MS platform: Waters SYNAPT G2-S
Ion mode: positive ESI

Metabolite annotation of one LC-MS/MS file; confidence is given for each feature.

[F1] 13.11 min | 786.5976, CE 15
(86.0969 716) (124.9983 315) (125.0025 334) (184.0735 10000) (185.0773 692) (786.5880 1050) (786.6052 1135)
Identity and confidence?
Lipid: PC 36:2 (C44H84NO8P, [M+H]+). Sum composition; the individual chains are not resolved.
Peak formulas, by exact mass: 86.0969 C5H12N+; 184.0735 C5H15NO4P+; 786.6052 C44H85NO8P+ (precursor)

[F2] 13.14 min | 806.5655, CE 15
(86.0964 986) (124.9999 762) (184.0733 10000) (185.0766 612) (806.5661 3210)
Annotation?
Fragments are those of a phosphatidylcholine. Mass fits PC 38:6, C46H80NO8P, as [M+H]+. Sum composition; the individual chains are not resolved.
Peak formulas, by exact mass: 86.0964 C5H12N+; 124.9999 C2H6O4P+; 184.0733 C5H15NO4P+; 806.5661 C46H81NO8P+ (precursor)

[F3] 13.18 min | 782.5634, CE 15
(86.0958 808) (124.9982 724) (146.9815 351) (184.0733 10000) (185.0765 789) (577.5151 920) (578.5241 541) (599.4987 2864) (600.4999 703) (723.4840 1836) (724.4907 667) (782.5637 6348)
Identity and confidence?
The ion is C42H82NNaO8P+. Class: Glycerophospholipids.
Peak formulas, by exact mass: 86.0958 C5H12N+; 577.5151 C35H70NaO4+; 724.4907 C38H72NNaO8P+; 782.5637 C42H82NNaO8P+ (precursor)

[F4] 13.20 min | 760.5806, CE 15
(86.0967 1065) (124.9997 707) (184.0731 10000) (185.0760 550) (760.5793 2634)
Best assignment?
Lipid: PC 34:1 (C42H82NO8P, [M+H]+). Only the total of carbons and double bonds is known.
Peak formulas, by exact mass: 86.0967 C5H12N+; 124.9997 C2H6O4P+; 184.0731 C5H15NO4P+; 760.5793 C42H83NO8P+ (precursor)

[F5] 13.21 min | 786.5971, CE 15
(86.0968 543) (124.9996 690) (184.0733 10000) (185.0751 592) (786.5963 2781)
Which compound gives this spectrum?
phosphatidylcholine; PC 36:2; C44H84NO8P; [M+H]+.
Peak formulas, by exact mass: 86.0968 C5H12N+; 124.9996 C2H6O4P+; 184.0733 C5H15NO4P+; 786.5963 C44H85NO8P+ (precursor)

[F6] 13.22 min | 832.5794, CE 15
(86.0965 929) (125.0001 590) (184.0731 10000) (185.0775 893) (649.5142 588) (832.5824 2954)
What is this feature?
Fragments are those of a phosphatidylcholine. Mass fits PC 40:7, C48H82NO8P, as [M+H]+.
Peak formulas, by exact mass: 86.0965 C5H12N+; 125.0001 C2H6O4P+; 184.0731 C5H15NO4P+; 832.5824 C48H83NO8P+ (precursor)

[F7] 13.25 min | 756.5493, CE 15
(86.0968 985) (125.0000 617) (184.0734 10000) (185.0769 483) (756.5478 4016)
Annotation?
Fragments are those of a phosphatidylcholine. Mass fits PC 34:3, C42H78NO8P, as [M+H]+.
Peak formulas, by exact mass: 86.0968 C5H12N+; 125.0000 C2H6O4P+; 184.0734 C5H15NO4P+; 756.5478 C42H79NO8P+ (precursor)

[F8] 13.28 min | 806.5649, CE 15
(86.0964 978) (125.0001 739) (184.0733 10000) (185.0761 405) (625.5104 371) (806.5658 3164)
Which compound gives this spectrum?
Level 3: PC 38:6 | C46H80NO8P | [M+H]+.
Peak formulas, by exact mass: 86.0964 C5H12N+; 125.0001 C2H6O4P+; 184.0733 C5H15NO4P+; 806.5658 C46H81NO8P+ (precursor)

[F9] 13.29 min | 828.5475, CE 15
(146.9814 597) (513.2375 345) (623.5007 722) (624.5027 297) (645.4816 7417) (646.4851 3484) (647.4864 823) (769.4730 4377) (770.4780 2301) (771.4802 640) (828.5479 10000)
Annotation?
The ion is C46H80NNaO8P+. Class: Glycerophospholipids.
Peak formulas, by exact mass: 146.9814 C2H5NaO4P+; 513.2375 C27H39NaO6P+; 770.4780 C42H70NNaO8P+

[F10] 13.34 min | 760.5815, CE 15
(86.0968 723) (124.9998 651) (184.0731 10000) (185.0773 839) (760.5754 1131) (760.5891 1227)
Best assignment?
Fragments are those of a phosphatidylcholine. Mass fits PC 34:1, C42H82NO8P, as [M+H]+.
Peak formulas, by exact mass: 86.0968 C5H12N+; 124.9998 C2H6O4P+; 184.0731 C5H15NO4P+; 760.5891 C42H83NO8P+ (precursor)

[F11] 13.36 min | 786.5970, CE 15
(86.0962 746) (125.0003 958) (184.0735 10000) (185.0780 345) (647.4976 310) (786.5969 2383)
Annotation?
PC 36:2, C44H84NO8P, [M+H]+; phosphatidylcholine by its class-specific fragments.
Peak formulas, by exact mass: 86.0962 C5H12N+; 125.0003 C2H6O4P+; 184.0735 C5H15NO4P+; 786.5969 C44H85NO8P+ (precursor)

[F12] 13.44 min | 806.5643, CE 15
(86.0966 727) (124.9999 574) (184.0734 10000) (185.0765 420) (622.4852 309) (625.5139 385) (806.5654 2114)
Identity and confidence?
Lipid: PC 38:6 (C46H80NO8P, [M+H]+). Only the total of carbons and double bonds is known.
Peak formulas, by exact mass: 86.0966 C5H12N+; 124.9999 C2H6O4P+; 184.0734 C5H15NO4P+; 806.5654 C46H81NO8P+ (precursor)

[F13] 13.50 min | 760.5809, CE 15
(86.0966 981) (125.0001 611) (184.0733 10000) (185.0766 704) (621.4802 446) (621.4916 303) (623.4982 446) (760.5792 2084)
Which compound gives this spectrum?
Lipid: PC 34:1 (C42H82NO8P, [M+H]+).
Peak formulas, by exact mass: 86.0966 C5H12N+; 125.0001 C2H6O4P+; 184.0733 C5H15NO4P+; 760.5792 C42H83NO8P+ (precursor)

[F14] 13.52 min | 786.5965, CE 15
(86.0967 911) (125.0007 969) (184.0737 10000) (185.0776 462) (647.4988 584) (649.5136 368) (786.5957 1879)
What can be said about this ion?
Fragments are those of a phosphatidylcholine. Mass fits PC 36:2, C44H84NO8P, as [M+H]+.
Peak formulas, by exact mass: 86.0967 C5H12N+; 125.0007 C2H6O4P+; 184.0737 C5H15NO4P+; 647.4988 C36H72O7P+; 786.5957 C44H85NO8P+ (precursor)

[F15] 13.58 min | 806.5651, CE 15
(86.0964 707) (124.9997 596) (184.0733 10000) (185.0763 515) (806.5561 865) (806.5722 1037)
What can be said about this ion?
[M+H]+ of PC 38:6, C46H80NO8P.
Peak formulas, by exact mass: 86.0964 C5H12N+; 124.9997 C2H6O4P+; 184.0733 C5H15NO4P+; 806.5722 C46H81NO8P+ (precursor)

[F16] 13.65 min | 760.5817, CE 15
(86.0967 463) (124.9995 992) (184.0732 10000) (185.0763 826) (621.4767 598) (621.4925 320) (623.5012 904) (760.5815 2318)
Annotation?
PC 34:1, C42H82NO8P, [M+H]+; phosphatidylcholine by its class-specific fragments.
Peak formulas, by exact mass: 86.0967 C5H12N+; 124.9995 C2H6O4P+; 184.0732 C5H15NO4P+; 760.5815 C42H83NO8P+ (precursor)

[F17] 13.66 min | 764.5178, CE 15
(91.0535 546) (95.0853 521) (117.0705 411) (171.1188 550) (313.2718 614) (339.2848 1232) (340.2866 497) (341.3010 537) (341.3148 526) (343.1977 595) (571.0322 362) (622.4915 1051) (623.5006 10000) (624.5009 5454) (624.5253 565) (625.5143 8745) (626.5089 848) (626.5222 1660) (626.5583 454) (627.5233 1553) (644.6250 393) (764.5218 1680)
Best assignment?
[M+H]+ of PE 38:6, C43H74NO8P (rule-based lipid annotation).
Peak formulas, by exact mass: 91.0535 C7H7+; 95.0853 C7H11+; 117.0705 C9H9+; 624.5009 C40H66NO4+; 764.5218 C43H75NO8P+ (precursor)

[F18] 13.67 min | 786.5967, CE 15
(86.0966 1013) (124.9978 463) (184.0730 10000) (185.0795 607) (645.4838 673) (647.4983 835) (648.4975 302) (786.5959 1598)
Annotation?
Lipid: PC 36:2 (C44H84NO8P, [M+H]+). Sum composition; the individual chains are not resolved.
Peak formulas, by exact mass: 86.0966 C5H12N+; 184.0730 C5H15NO4P+; 645.4838 C36H70O7P+; 786.5959 C44H85NO8P+ (precursor)

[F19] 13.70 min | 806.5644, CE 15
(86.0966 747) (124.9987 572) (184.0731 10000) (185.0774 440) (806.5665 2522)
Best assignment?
PC 38:6, C46H80NO8P, [M+H]+; phosphatidylcholine by its class-specific fragments.
Peak formulas, by exact mass: 86.0966 C5H12N+; 184.0731 C5H15NO4P+; 806.5665 C46H81NO8P+ (precursor)

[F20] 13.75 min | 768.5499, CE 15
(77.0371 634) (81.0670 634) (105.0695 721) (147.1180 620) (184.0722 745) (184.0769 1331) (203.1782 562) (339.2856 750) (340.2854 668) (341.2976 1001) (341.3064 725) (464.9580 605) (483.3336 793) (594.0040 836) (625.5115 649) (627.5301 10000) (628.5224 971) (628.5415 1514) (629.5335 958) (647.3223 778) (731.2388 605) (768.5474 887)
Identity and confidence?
The ion is C43H79NO8P+. Class: Glycerophospholipids.
Peak formulas, by exact mass: 105.0695 C8H9+; 147.1180 C11H15+; 184.0769 C12H10NO+; 340.2854 C20H38NO3+; 341.3064 C21H41O3+; 628.5415 C37H75NO4P+; 768.5474 C43H79NO8P+ (precursor)
